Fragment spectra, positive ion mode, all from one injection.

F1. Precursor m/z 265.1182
Dominant (> 20 %)	130.050 [C5H8NO3+ from *C(CCC(N)=O)C(=O)O]
Intermediate (5–20 %)	224.030 147.076 [C5H11N2O3+ from *NC(CCC(N)=O)C(=O)O] 136.076 [C8H10NO+ from *NC(=O)Cc1ccccc1] 129.066 [C5H9N2O2+ (C8H8O2 lost)] 91.054 [C7H7+ benzyl/tropylium] 84.045 [C4H6NO+ (C9H11NO3 lost)]
Minor (≤ 5 %)	131.054 101.071 [C4H9N2O+ (C9H8O3 lost)] 83.061 [C4H7N2+ (C9H10O4 lost)]
Interpretation: C13H16N2O4, seen as [M+H]+. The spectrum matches Phenylacetylglutamine, c1cccc(CC(=O)NC(CCC(N)=O)C(=O)O)c1 (MSI level 2). Compound class: Organic acids and derivatives > Carboxylic acids and derivatives. It comes off at 5.8 min.

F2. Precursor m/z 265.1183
Dominant (> 20 %)	130.050 [C5H8NO3+ from *C(CCC(N)=O)C(=O)O] 84.045 [C4H6NO+ (C9H11NO3 lost)]
Intermediate (5–20 %)	223.133 147.077 [C5H11N2O3+ from *NC(CCC(N)=O)C(=O)O] 136.076 [C8H10NO+ from *NC(=O)Cc1ccccc1] 129.066 [C5H9N2O2+ (C8H8O2 lost)] 91.054 [C7H7+ benzyl/tropylium] 83.061 [C4H7N2+ (C9H10O4 lost)]
Minor (≤ 5 %)	131.053 101.071 [C4H9N2O+ (C9H8O3 lost)]
Interpretation: Level 2: Phenylacetylglutamine | C13H16N2O4 | [M+H]+ | NC(=O)CCC(NC(=O)Cc1ccccc1)C(=O)O. It comes off at 5.3 min.

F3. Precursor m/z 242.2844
Dominant (> 20 %)	242.284 [C16H36N+ (precursor)] 71.086 [C5H11+ (C11H25N lost)] 57.070 [C4H9+ (C12H27N lost)]
Intermediate (5–20 %)	85.101 [C6H13+ (C10H23N lost)]
Minor (≤ 5 %)	99.117 58.074
Interpretation: The ion is C16H36N+. Class: Organonitrogen compounds. Confidence 1.00. It comes off at 5.3 min.

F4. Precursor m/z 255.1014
Dominant (> 20 %)	209.096 [C15H13O+ (CH2O2 lost)] 105.034 [C7H5O+ benzoyl]
Intermediate (5–20 %)	255.101 [C16H15O3+ (precursor)] 210.100 194.073 177.055 [C10H9O3+ from *C(=O)c1cccc(C(C)C(=O)O)c1]
Minor (≤ 5 %)	95.049 69.070
Interpretation: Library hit: Ketoprofen; C16H14O3; [M+H]+; CC(C(=O)O)c1cccc(C(=O)c2ccccc2)c1. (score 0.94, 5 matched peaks). It comes off at 5.8 min.

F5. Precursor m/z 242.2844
Dominant (> 20 %)	242.284 [C16H36N+ (precursor)] 71.086 [C5H11+ (C11H25N lost)] 57.070 [C4H9+ (C12H27N lost)]
Intermediate (5–20 %)	85.101 [C6H13+ (C10H23N lost)]
Minor (≤ 5 %)	58.074
Interpretation: The ion is C16H36N+. Class: Organonitrogen compounds. Confidence 1.00. It comes off at 5.5 min.

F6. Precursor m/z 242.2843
Dominant (> 20 %)	242.284 [C16H36N+ (precursor)] 85.101 [C6H13+ (C10H23N lost)] 71.086 [C5H11+ (C11H25N lost)] 57.070 [C4H9+ (C12H27N lost)]
Interpretation: The ion is C16H36N+. Class: Organonitrogen compounds. Confidence 1.00. It comes off at 5.1 min.

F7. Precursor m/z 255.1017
Dominant (> 20 %)	209.096 [C15H13O+ (CH2O2 lost)] 105.034 [C7H5O+ benzoyl]
Intermediate (5–20 %)	255.102 [C16H15O3+ (precursor)] 210.100 194.073 177.055 [C10H9O3+ from *C(=O)c1cccc(C(C)C(=O)O)c1]
Minor (≤ 5 %)	131.049 [C9H7O+ (C7H8O2 lost)] 95.049
Interpretation: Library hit: Ketoprofen; C16H14O3; [M+H]+; c1ccccc1C(=O)c1cccc(C(C)C(=O)O)c1. Compound class: Benzenoids > Benzene and substituted derivatives. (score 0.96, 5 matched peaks). It comes off at 5.4 min.

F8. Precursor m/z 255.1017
Dominant (> 20 %)	209.096 [C15H13O+ (CH2O2 lost)] 105.034 [C7H5O+ benzoyl]
Intermediate (5–20 %)	255.102 [C16H15O3+ (precursor)] 210.099 194.073 177.055 [C10H9O3+ from *C(=O)c1cccc(C(C)C(=O)O)c1]
Minor (≤ 5 %)	131.049 [C9H7O+ (C7H8O2 lost)] 95.049
Interpretation: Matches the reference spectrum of Ketoprofen. Formula C16H14O3, ion [M+H]+, structure CC(C(=O)O)c1cccc(C(=O)c2ccccc2)c1. Compound class: Benzenoids > Benzene and substituted derivatives. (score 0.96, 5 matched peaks). It comes off at 5.3 min.

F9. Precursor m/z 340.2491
Dominant (> 20 %)	340.248 [C19H34NO4+ (precursor)] 95.086 [C7H11+] 85.029 [C4H5O2+] 59.073 58.066 [C3H8N+]
Intermediate (5–20 %)	281.176 [C16H25O4+ (C3H9N lost)] 197.153 [C12H21O2+ (C7H13NO2 lost)] 179.143 [C12H19O+ (C7H15NO3 lost)] 144.102 [C7H14NO2+ (C12H20O2 lost)] 109.101 [C8H13+] 97.101 [C7H13+] 83.086 [C6H11+] 81.070 [C6H9+] 69.070 [C5H9+] 67.055 [C5H7+] 60.081 [C3H10N+] 57.070 [C4H9+]
Minor (≤ 5 %)	299.241 164.070 151.148 149.133 137.132 135.116 123.117 121.101 107.086 105.070 76.076 [C3H10NO+] 71.086 60.045 55.055
Interpretation: Lipid: CAR 12:2 (C19H33NO4, [M+H]+). It comes off at 5.6 min.

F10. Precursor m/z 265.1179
Dominant (> 20 %)	223.133 130.050 [C5H8NO3+ from *C(CCC(N)=O)C(=O)O] 84.045 [C4H6NO+ (C9H11NO3 lost)]
Intermediate (5–20 %)	147.076 [C5H11N2O3+ from *NC(CCC(N)=O)C(=O)O] 136.076 [C8H10NO+ from *NC(=O)Cc1ccccc1] 129.066 [C5H9N2O2+ (C8H8O2 lost)] 91.054 [C7H7+ benzyl/tropylium]
Minor (≤ 5 %)	265.119 [C13H17N2O4+ (precursor)] 224.137 167.070 153.055 135.044 131.053 101.071 [C4H9N2O+ (C9H8O3 lost)] 83.061 [C4H7N2+ (C9H10O4 lost)]
Interpretation: C13H16N2O4, seen as [M+H]+. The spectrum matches Phenylacetylglutamine, NC(=O)CCC(NC(=O)Cc1ccccc1)C(=O)O (MSI level 2). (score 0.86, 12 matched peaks). It comes off at 5.1 min.

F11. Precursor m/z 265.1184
Dominant (> 20 %)	130.050 [C5H8NO3+ from *C(CCC(N)=O)C(=O)O] 84.045 [C4H6NO+ (C9H11NO3 lost)]
Intermediate (5–20 %)	147.077 [C5H11N2O3+ from *NC(CCC(N)=O)C(=O)O] 136.076 [C8H10NO+ from *NC(=O)Cc1ccccc1] 129.066 [C5H9N2O2+ (C8H8O2 lost)] 91.054 [C7H7+ benzyl/tropylium]
Minor (≤ 5 %)	224.030 223.133 131.054 101.071 [C4H9N2O+ (C9H8O3 lost)] 83.061 [C4H7N2+ (C9H10O4 lost)]
Interpretation: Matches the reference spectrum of Phenylacetylglutamine. Formula C13H16N2O4, ion [M+H]+, structure NC(=O)CCC(NC(=O)Cc1ccccc1)C(=O)O. It comes off at 5.5 min.

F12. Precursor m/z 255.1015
Dominant (> 20 %)	209.096 [C15H13O+ (CH2O2 lost)] 105.034 [C7H5O+ benzoyl]
Intermediate (5–20 %)	255.102 [C16H15O3+ (precursor)] 210.100 194.073 177.055 [C10H9O3+ from *C(=O)c1cccc(C(C)C(=O)O)c1]
Minor (≤ 5 %)	131.049 [C9H7O+ (C7H8O2 lost)] 95.049 83.086 69.070 57.070
Interpretation: Putatively Ketoprofen (C16H14O3, [M+H]+): CC(C(=O)O)c1cccc(C(=O)c2ccccc2)c1. Compound class: Benzenoids / Benzene and substituted derivatives. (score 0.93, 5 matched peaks). It comes off at 5.6 min.

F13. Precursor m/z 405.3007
Dominant (> 20 %)	373.274 [C24H37O3+ (CH4O lost)] 369.279 [C25H37O2+ (2 H2O lost)] 355.264 [C24H35O2+ (CH6O2 lost)] 337.253 [C24H33O+ (CH8O3 lost)] 309.257 [C23H33+ (C2H8O4 lost)] 145.101 [C11H13+]
Intermediate (5–20 %)	405.302 [C25H41O4+ (precursor)] 356.268 319.240 [C24H31+ (CH10O4 lost)] 310.261 245.153 [C16H21O2+ (C9H20O2 lost)] 227.179 [C17H23+ (C8H18O4 lost)] 227.144 215.180 [C16H23+ (C9H18O4 lost)] 213.164 [C16H21+ (C9H20O4 lost)] 201.164 [C15H21+] 199.148 [C15H19+] 161.132 [C12H17+] 159.117 [C12H15+] 149.133 [C11H17+] 147.117 [C11H15+] 135.117 [C10H15+] 133.102 [C10H13+] 131.086 [C10H11+] 121.101 [C9H13+] 119.086 [C9H11+] 109.101 [C8H13+] 107.086 [C8H11+] 105.070 [C8H9+] 95.086 [C7H11+] 81.070 [C6H9+]
Minor (≤ 5 %)	327.268 [C23H35O+ (C2H6O3 lost)] 241.196 [C18H25+ (C7H16O4 lost)] 209.133 [C16H17+ (C9H24O4 lost)] 163.149 [C12H19+] 93.070 [C7H9+]
Interpretation: [M+H]+ of methyl (3alpha)-3-hydroxy-12-oxocholan-24-oate (C25H40O4); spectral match. COC(=O)CCC(C)C1CCC2C3CCC4CC(O)CCC4(C)C3CC(=O)C12C. (Steroids and steroid derivatives). It comes off at 5.2 min.

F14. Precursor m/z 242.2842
Dominant (> 20 %)	242.284 [C16H36N+ (precursor)] 71.086 [C5H11+ (C11H25N lost)] 57.070 [C4H9+ (C12H27N lost)]
Intermediate (5–20 %)	85.101 [C6H13+ (C10H23N lost)]
Minor (≤ 5 %)	178.976 99.117
Interpretation: The ion is C16H36N+. Class: Organonitrogen compounds. May be an in-source fragment. Confidence 1.00. It comes off at 5.7 min.

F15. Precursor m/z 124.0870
Dominant (> 20 %)	124.087 [C6H10N3+ (precursor)] 83.061 [C4H7N2+ (C2H3N lost)] 82.053
Intermediate (5–20 %)	81.045 [C4H5N2+ (C2H5N lost)] 56.050 [C3H6N+ (C3H4N2 lost)]
Minor (≤ 5 %)	107.060 [C6H7N2+ (NH3 lost)] 97.076 [C5H9N2+ (HCN lost)] 96.068 96.044 95.060 [C5H7N2+ (CH3N lost)] 84.064 84.045 81.070 80.050 [C5H6N+ (CH4N2 lost)] 70.065 68.050 [C4H6N+ (C2H4N2 lost)] 54.034 [C3H4N+ (C3H6N2 lost)]
Interpretation: The ion is C6H10N3+. Confidence 1.00. It comes off at 5.8 min.

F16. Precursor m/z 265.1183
Dominant (> 20 %)	130.050 [C5H8NO3+ from *C(CCC(N)=O)C(=O)O]
Intermediate (5–20 %)	147.076 [C5H11N2O3+ from *NC(CCC(N)=O)C(=O)O] 136.076 [C8H10NO+ from *NC(=O)Cc1ccccc1] 129.066 [C5H9N2O2+ (C8H8O2 lost)] 91.054 [C7H7+ benzyl/tropylium] 84.045 [C4H6NO+ (C9H11NO3 lost)]
Minor (≤ 5 %)	224.030 131.053 101.071 [C4H9N2O+ (C9H8O3 lost)] 83.061 [C4H7N2+ (C9H10O4 lost)]
Interpretation: [M+H]+ of Phenylacetylglutamine (C13H16N2O4); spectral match. NC(=O)CCC(NC(=O)Cc1ccccc1)C(=O)O. It comes off at 5.7 min.

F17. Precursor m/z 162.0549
Dominant (> 20 %)	105.034 [C7H5O+ (C2H3NO lost)]
Intermediate (5–20 %)	162.055 [C9H8NO2+ (precursor)]
Minor (≤ 5 %)	134.060 [C8H8NO+ (CO lost)] 122.071 121.064 120.056 118.065 [C8H8N+ (CO2 lost)] 106.037 103.039
Interpretation: The ion is C9H8NO2+. Confidence 1.00. It comes off at 5.7 min.

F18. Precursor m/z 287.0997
Dominant (> 20 %)	287.100 [C13H16N2NaO4+ (precursor)]
Intermediate (5–20 %)	270.073 [C13H13NNaO4+ (NH3 lost)] 169.059 [C5H10N2NaO3+ (C8H6O lost)] 152.032 [C5H7NNaO3+ (C8H9NO lost)] 151.048 [C5H8N2NaO2+ (C8H8O2 lost)] 123.053 [C4H8N2NaO+ (C9H8O3 lost)] 85.029
Minor (≤ 5 %)	251.201 242.079 227.128 159.042 113.060
Interpretation: Putatively Phenylacetylglutamine (C13H16N2O4, [M+Na]+): NC(=O)CCC(NC(=O)Cc1ccccc1)C(=O)O. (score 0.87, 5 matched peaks). It comes off at 5.7 min.

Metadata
Organism: Homo sapiens
Instrument: Q Exactive
Preparation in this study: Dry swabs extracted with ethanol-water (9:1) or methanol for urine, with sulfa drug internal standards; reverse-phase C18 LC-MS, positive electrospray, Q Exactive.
Sample metadata: extract: methanol; material: urine; clinical group: healthy; method: C18 positive ESI, Q Exactive
Dataset: Amerindians UrbanizationGradient
